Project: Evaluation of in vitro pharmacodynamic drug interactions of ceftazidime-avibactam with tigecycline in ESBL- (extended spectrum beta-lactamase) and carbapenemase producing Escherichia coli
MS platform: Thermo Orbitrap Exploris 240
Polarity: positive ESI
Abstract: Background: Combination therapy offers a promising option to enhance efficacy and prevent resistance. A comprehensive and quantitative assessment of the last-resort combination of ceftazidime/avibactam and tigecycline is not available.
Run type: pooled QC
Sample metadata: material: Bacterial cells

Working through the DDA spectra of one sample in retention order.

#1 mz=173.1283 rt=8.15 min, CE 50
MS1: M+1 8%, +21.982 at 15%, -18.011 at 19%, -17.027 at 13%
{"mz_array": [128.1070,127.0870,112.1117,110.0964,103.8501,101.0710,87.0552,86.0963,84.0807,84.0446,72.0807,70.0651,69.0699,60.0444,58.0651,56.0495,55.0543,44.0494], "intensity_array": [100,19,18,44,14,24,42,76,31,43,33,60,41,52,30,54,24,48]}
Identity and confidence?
Ion formula C8H17N2O2+; adduct and structure open. Estimated probability 0.99.
Peak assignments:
44.0494 C2H6N+
55.0543 C4H7+
56.0495 C3H6N+
58.0651 C3H8N+
60.0444 C2H6NO+
69.0699 C5H9+
70.0651 C4H8N+
72.0807 C4H10N+
84.0446 C4H6NO+
84.0807 C5H10N+
86.0963 C5H12N+
87.0552 C3H7N2O+
101.0710 C4H9N2O+
110.0964 C7H12N+
112.1117 C7H14N+
127.0870 C6H11N2O+
128.1070 C7H14NO+

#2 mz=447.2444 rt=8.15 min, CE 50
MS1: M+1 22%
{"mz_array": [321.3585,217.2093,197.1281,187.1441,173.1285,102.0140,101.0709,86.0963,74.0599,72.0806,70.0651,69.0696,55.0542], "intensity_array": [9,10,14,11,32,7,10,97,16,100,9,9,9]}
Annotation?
C19H35N4O8+; most likely C19H34N4O8 as [M+H]+. No structure assigned. Class: Polypeptides. Estimated probability 0.99.
Peak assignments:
55.0542 C4H7+
69.0696 C5H9+
70.0651 C4H8N+
72.0806 C4H10N+
74.0599 C3H8NO+
86.0963 C5H12N+
101.0709 C4H9N2O+
173.1285 C8H17N2O2+
187.1441 C9H19N2O2+
197.1281 C10H17N2O2+
Possible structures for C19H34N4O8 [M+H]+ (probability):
CCC(C)C(N)C(=O)NC(C(=O)NC(C(=O)NC(CC(=O)O)C(=O)O)C(C)C)C(C)O (in silico) (0.14)
none of these (0.86)

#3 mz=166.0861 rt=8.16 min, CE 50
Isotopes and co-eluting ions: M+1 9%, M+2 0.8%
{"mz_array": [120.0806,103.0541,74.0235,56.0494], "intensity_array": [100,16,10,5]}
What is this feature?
C9H11NO2, seen as [M+H]+. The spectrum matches Phenylalanine, NC(Cc1ccccc1)C(=O)O (MSI level 2). Compound class: Organic acids and derivatives > Carboxylic acids and derivatives.
Peak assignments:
103.0541 C8H7+
120.0806 C8H10N+

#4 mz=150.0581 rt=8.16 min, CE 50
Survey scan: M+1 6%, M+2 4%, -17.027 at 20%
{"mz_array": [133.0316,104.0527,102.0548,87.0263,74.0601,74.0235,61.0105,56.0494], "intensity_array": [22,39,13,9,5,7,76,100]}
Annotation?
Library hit: Methionine; C5H11NO2S; [M+H]+; CSCCC(N)C(=O)O. Belongs to Organic acids and derivatives > Carboxylic acids and derivatives.
Peak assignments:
56.0494 C3H6N+
61.0105 C2H5S+
74.0235 C2H4NO2+
74.0601 C3H8NO+
87.0263 C4H7S+
102.0548 C4H8NO2+
104.0527 C4H10NS+
133.0316 C5H9O2S+

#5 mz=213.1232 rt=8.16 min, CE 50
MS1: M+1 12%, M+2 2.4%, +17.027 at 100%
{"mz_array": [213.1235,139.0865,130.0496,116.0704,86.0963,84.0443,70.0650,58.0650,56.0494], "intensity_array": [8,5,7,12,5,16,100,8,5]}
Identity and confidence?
Ion formula C10H17N2O3+; adduct and structure open. Class: Carboxylic acids and derivatives. Estimated probability 1.00.
Peak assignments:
56.0494 C3H6N+
58.0650 C3H8N+
70.0650 C4H8N+
84.0443 C4H6NO+
86.0963 C5H12N+
116.0704 C5H10NO2+
130.0496 C5H8NO3+
139.0865 C7H11N2O+
213.1235 C10H17N2O3+ (precursor)

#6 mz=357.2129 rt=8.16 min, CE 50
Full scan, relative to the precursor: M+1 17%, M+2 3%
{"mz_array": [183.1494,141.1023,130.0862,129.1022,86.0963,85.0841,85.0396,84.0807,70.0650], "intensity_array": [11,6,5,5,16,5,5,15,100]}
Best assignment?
C16H29N4O5+; most likely C16H28N4O5 as [M+H]+. No structure assigned. Estimated probability 0.99.
Peak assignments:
70.0650 C4H8N+
84.0807 C5H10N+
85.0396 C3H5N2O+
86.0963 C5H12N+
129.1022 C6H13N2O+
130.0862 C6H12NO2+
141.1023 C7H13N2O+
183.1494 C10H19N2O+

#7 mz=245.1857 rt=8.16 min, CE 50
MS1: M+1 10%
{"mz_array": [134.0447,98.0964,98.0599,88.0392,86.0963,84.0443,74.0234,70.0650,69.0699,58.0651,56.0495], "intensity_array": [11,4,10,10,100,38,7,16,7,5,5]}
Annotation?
Ion formula C12H25N2O3+; adduct and structure open. Class: Carboxylic acids and derivatives. Estimated probability 1.00.
Peak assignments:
56.0495 C3H6N+
58.0651 C3H8N+
69.0699 C5H9+
70.0650 C4H8N+
74.0234 C2H4NO2+
84.0443 C4H6NO+
86.0963 C5H12N+
88.0392 C3H6NO2+
98.0599 C5H8NO+
98.0964 C6H12N+

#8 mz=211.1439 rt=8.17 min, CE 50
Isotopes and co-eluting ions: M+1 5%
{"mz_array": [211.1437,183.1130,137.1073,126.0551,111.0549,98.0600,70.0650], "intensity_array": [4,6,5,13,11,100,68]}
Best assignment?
Ion formula C11H19N2O2+; adduct and structure open. Class: Carboxylic acids and derivatives. Estimated probability 1.00.
Peak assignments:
70.0650 C4H8N+
98.0600 C5H8NO+
111.0549 C5H7N2O+
126.0551 C6H8NO2+
137.1073 C8H13N2+
183.1130 C9H15N2O2+
211.1437 C11H19N2O2+ (precursor)

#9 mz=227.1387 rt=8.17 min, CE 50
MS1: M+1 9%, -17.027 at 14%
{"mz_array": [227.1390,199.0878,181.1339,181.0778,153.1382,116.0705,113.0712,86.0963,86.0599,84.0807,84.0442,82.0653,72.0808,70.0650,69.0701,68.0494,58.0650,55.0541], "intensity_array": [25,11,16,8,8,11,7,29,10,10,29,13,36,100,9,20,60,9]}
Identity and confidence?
C11H19N2O3+; most likely C11H18N2O3 as [M+H]+. No structure assigned. Class: Carboxylic acids and derivatives. Estimated probability 0.93.
Peak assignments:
55.0541 C4H7+
58.0650 C3H8N+
68.0494 C4H6N+
69.0701 C5H9+
70.0650 C4H8N+
72.0808 C4H10N+
82.0653 C5H8N+
84.0442 C4H6NO+
84.0807 C5H10N+
86.0599 C4H8NO+
86.0963 C5H12N+
113.0712 C5H9N2O+
116.0705 C5H10NO2+
153.1382 C9H17N2+
181.1339 C10H17N2O+
227.1390 C11H19N2O3+ (precursor)
Possible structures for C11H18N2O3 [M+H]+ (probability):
cyclo(L-Leu-L-4-Hyp), CC(C)CC1NC(=O)C2CC(O)CN2C1=O (0.12)
CC(C)CC1NC(=O)C2C(O)CCN2C1=O (0.10)
CCC(C)C1NC(=O)C2C(O)CCN2C1=O (0.07)
CCC(C)C1NC(=O)C2CCC(O)N2C1=O (0.04)
Staphyloamide A, CCC(C)C1NC(=O)C2(O)CCCN2C1=O (0.04)
none of these (0.63)

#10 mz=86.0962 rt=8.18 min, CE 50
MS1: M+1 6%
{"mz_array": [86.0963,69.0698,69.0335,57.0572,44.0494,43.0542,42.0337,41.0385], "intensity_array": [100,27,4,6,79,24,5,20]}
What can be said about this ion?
Ion formula C5H12N+; adduct and structure open. Estimated probability 1.00.
Peak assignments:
41.0385 C3H5+
42.0337 C2H4N+
43.0542 C3H7+
44.0494 C2H6N+
69.0698 C5H9+
86.0963 C5H12N+ (precursor)

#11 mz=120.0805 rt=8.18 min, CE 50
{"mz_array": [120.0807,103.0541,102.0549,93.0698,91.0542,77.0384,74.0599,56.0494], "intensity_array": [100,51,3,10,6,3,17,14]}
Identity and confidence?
Ion formula C8H10N+; adduct and structure open. Possibly formed in the source. Estimated probability 1.00.
Peak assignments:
56.0494 C3H6N+
77.0384 C6H5+
91.0542 C7H7+
93.0698 C7H9+
103.0541 C8H7+
120.0807 C8H10N+ (precursor)

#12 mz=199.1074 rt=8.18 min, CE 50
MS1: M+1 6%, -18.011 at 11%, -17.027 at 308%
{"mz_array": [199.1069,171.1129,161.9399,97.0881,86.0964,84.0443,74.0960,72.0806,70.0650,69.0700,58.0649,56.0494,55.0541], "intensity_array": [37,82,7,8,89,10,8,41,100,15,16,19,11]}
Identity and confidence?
C9H15N2O3+; most likely C9H14N2O3 as [M+H]+. No structure assigned. Class: Carboxylic acids and derivatives. Estimated probability 0.71.
Peak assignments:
55.0541 C4H7+
56.0494 C3H6N+
58.0649 C3H8N+
69.0700 C5H9+
70.0650 C4H8N+
72.0806 C4H10N+
74.0960 C4H12N+
84.0443 C4H6NO+
86.0964 C5H12N+
171.1129 C8H15N2O2+
199.1069 C9H15N2O3+ (precursor)

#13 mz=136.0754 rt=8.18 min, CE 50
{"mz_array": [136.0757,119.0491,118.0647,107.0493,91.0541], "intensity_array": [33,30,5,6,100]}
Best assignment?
Ion formula C8H10NO+; adduct and structure open. Possibly formed in the source. Estimated probability 1.00.
Peak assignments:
91.0541 C7H7+
107.0493 C7H7O+
118.0647 C8H8N+
119.0491 C8H7O+
136.0757 C8H10NO+ (precursor)

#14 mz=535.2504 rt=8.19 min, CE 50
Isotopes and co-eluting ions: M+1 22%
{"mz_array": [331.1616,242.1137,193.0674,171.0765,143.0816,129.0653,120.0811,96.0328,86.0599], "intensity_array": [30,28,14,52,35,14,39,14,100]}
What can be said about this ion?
C24H35N6O8+; most likely C24H34N6O8 as [M+H]+. No structure assigned. Class: Carboxylic acids and derivatives. Estimated probability 0.97.
Peak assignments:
86.0599 C4H8NO+
120.0811 C8H10N+
129.0653 C5H9N2O2+
143.0816 C6H11N2O2+
171.0765 C7H11N2O3+
242.1137 C10H16N3O4+
331.1616 C13H23N4O6+
Possible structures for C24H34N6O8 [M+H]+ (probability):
CC(NC(=O)C(C)NC(=O)CNC(=O)C1CC(O)CN1C(=O)C(Cc1ccccc1)NC(=O)CN)C(=O)O (in silico) (0.14)
none of these (0.86)

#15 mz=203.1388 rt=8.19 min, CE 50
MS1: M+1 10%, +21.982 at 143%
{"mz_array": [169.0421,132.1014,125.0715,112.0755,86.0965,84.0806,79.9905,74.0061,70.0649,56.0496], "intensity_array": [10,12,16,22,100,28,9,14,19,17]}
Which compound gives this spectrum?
C9H19N2O3+; most likely C9H18N2O3 as [M+H]+. No structure assigned. Class: Carboxylic acids and derivatives. Estimated probability 0.91.
Peak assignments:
56.0496 C3H6N+
70.0649 C4H8N+
84.0806 C5H10N+
86.0965 C5H12N+
112.0755 C6H10NO+
125.0715 C6H9N2O+
132.1014 C6H14NO2+
Possible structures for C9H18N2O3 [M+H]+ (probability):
Ala-Ile, CCC(C)C(NC(=O)C(C)N)C(=O)O (0.30)
Ala-Leu, CC(C)CC(NC(=O)C(C)N)C(=O)O (0.08)
Leu-ala, CC(C)CC(N)C(=O)NC(C)C(=O)O (0.04)
none of these (0.58)

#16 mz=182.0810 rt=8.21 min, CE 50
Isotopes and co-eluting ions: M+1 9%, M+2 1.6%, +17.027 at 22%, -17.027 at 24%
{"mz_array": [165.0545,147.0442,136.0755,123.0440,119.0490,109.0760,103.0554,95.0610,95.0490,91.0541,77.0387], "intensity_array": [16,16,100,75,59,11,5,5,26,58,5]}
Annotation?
[M+H]+ of Tyrosine (C9H11NO3); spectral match. C(N)(Cc1ccc(O)cc1)C(=O)O. Class: Organic acids and derivatives / Carboxylic acids and derivatives.
Peak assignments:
91.0541 C7H7+
95.0490 C6H7O+
119.0490 C8H7O+
123.0440 C7H7O2+
136.0755 C8H10NO+
147.0442 C9H7O2+
165.0545 C9H9O3+

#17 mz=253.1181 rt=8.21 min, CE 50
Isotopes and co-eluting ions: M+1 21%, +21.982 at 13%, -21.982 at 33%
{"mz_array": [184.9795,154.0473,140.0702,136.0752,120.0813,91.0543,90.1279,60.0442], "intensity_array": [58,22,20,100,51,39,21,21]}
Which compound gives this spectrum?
C12H17N2O4+; most likely C12H16N2O4 as [M+H]+. No structure assigned. Class: Carboxylic acids and derivatives. Estimated probability 0.94.
Peak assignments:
60.0442 C2H6NO+
91.0543 C7H7+
120.0813 C8H10N+
136.0752 C8H10NO+
140.0702 C7H10NO2+
Possible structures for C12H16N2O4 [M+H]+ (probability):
CC(N)C(=O)NC(Cc1ccc(O)cc1)C(=O)O (0.06)
H-Phe-Ser-OH, NC(Cc1ccccc1)C(=O)NC(CO)C(=O)O (0.04)
Ser-phe, NC(CO)C(=O)NC(Cc1ccccc1)C(=O)O (0.04)
none of these (0.86)

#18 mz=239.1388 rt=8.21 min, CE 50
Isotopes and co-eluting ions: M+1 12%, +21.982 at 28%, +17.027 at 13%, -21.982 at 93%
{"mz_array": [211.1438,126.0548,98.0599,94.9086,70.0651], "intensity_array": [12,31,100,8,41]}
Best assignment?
Ion formula C12H19N2O3+; adduct and structure open. Estimated probability 0.99.
Peak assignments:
70.0651 C4H8N+
98.0599 C5H8NO+
126.0548 C6H8NO2+
211.1438 C11H19N2O2+
Possible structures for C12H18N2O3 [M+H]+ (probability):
O=C1CCCN1CC(=O)N1CC(O)(C2CC2)C1 (0.14)
none of these (0.86)

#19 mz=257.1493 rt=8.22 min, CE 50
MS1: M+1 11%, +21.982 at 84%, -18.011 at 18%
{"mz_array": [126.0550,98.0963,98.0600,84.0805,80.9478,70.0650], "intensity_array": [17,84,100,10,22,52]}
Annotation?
Ion formula C12H21N2O4+; adduct and structure open. Class: Carboxylic acids and derivatives. Estimated probability 0.90.
Peak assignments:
70.0650 C4H8N+
84.0805 C5H10N+
98.0600 C5H8NO+
98.0963 C6H12N+
126.0550 C6H8NO2+
Possible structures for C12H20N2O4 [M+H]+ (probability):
CCC(C)C(NC(=O)C1CCCN1C=O)C(=O)O (in silico) (0.06)
CC(C)CC(NC(=O)C1CCCN1C=O)C(=O)O (in silico) (0.04)
none of these (0.90)

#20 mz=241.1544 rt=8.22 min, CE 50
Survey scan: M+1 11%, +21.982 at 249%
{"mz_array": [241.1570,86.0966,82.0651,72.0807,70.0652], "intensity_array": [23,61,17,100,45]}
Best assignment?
Ion formula C12H21N2O3+; adduct and structure open. Class: Carboxylic acids and derivatives. Estimated probability 1.00.
Peak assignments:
70.0652 C4H8N+
72.0807 C4H10N+
82.0651 C5H8N+
86.0966 C5H12N+
241.1570 C12H21N2O3+ (precursor)

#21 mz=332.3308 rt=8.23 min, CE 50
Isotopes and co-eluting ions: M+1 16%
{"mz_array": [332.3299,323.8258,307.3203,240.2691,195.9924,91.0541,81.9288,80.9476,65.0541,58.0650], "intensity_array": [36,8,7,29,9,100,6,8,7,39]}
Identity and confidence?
[M]+ of C23H42N: Benzyl-dimethyl-tetradecylammonium, CCCCCCCCCCCCCC[N+](C)(C)Cc1ccccc1, or an isomer much like it. Class: Benzene and substituted derivatives. Estimated probability 0.94.
Peak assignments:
58.0650 C3H8N+
91.0541 C7H7+
240.2691 C16H34N+
332.3299 C23H42N+ (precursor)
Possible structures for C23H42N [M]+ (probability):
Benzyl-dimethyl-tetradecylammonium, CCCCCCCCCCCCCC[N+](C)(C)Cc1ccccc1 (0.94)
none of these (0.06)

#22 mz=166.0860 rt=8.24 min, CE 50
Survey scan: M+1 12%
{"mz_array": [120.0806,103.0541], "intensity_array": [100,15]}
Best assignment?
Putatively Phenylalanine (C9H11NO2, [M+H]+): NC(Cc1ccccc1)C(=O)O. Belongs to Organic acids and derivatives > Carboxylic acids and derivatives.
Peak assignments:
103.0541 C8H7+
120.0806 C8H10N+

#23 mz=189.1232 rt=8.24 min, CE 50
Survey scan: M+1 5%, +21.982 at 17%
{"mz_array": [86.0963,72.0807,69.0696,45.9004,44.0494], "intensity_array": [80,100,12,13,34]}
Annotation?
C8H17N2O3+; most likely C8H16N2O3 as [M+H]+. No structure assigned. Class: Carboxylic acids and derivatives. Estimated probability 0.90.
Peak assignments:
44.0494 C2H6N+
69.0696 C5H9+
72.0807 C4H10N+
86.0963 C5H12N+

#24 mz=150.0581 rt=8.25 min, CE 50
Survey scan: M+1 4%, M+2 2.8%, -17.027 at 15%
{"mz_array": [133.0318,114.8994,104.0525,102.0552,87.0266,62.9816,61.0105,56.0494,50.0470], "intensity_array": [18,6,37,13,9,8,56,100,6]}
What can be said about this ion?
Level 2: Methionine | C5H11NO2S | [M+H]+ | CSCCC(N)C(=O)O. Class: Organic acids and derivatives > Carboxylic acids and derivatives.
Peak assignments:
56.0494 C3H6N+
61.0105 C2H5S+
87.0266 C4H7S+
102.0552 C4H8NO2+
104.0525 C4H10NS+
133.0318 C5H9O2S+

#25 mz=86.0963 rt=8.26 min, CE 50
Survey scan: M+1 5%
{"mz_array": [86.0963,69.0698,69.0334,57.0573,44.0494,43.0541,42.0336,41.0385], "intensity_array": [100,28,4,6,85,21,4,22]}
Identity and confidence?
Ion formula C5H12N+; adduct and structure open. Possibly formed in the source. Estimated probability 1.00.
Peak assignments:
41.0385 C3H5+
42.0336 C2H4N+
43.0541 C3H7+
44.0494 C2H6N+
69.0698 C5H9+
86.0963 C5H12N+ (precursor)

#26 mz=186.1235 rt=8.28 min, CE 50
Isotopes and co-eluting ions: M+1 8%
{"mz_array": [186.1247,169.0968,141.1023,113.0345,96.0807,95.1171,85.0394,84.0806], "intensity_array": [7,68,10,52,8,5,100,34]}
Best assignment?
Ion formula C8H16N3O2+; adduct and structure open. Class: Carboxylic acids and derivatives. Estimated probability 0.99.
Peak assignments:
84.0806 C5H10N+
85.0394 C3H5N2O+
96.0807 C6H10N+
113.0345 C4H5N2O2+
141.1023 C7H13N2O+
169.0968 C8H13N2O2+
186.1247 C8H16N3O2+ (precursor)
Possible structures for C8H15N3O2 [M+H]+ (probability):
NCCCCC1NC(=O)CNC1=O (0.34)
none of these (0.66)

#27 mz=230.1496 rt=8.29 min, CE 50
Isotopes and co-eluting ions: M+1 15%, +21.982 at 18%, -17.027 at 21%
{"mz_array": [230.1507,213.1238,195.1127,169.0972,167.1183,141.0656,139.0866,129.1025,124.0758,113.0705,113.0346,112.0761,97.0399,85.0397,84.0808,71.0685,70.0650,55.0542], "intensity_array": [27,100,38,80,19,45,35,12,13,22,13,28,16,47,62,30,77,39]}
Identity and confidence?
C10H20N3O3+; most likely C10H19N3O3 as [M+H]+. No structure assigned. Estimated probability 0.83.
Peak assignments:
55.0542 C4H7+
70.0650 C4H8N+
84.0808 C5H10N+
85.0397 C3H5N2O+
97.0399 C4H5N2O+
112.0761 C6H10NO+
113.0346 C4H5N2O2+
113.0705 C5H9N2O+
124.0758 C7H10NO+
129.1025 C6H13N2O+
139.0866 C7H11N2O+
141.0656 C6H9N2O2+
167.1183 C9H15N2O+
169.0972 C8H13N2O2+
195.1127 C10H15N2O2+
213.1238 C10H17N2O3+
230.1507 C10H20N3O3+ (precursor)
Possible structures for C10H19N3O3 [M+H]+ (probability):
CC(O)C1NC(=O)C(CCCCN)NC1=O (in silico) (0.13)
none of these (0.87)

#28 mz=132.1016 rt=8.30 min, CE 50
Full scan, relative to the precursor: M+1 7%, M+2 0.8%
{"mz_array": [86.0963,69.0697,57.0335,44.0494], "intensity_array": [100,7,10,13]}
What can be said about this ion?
Level 3: C6H13NO2 | [M+H]+ | Leucine or isomer | C(C(C)C)C(N)C(=O)O The isomer Norleucine (CCCCC(N)C(=O)O) fits about as well. Compound class: Organic acids and derivatives > Carboxylic acids and derivatives.
Peak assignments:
44.0494 C2H6N+
69.0697 C5H9+
86.0963 C5H12N+

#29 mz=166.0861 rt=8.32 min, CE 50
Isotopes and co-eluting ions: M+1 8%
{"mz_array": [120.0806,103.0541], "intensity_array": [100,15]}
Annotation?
Level 2: Phenylalanine | C9H11NO2 | [M+H]+ | NC(Cc1ccccc1)C(=O)O No standard was run, so an isomer is possible. Compound class: Carboxylic acids and derivatives.
Peak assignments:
103.0541 C8H7+
120.0806 C8H10N+
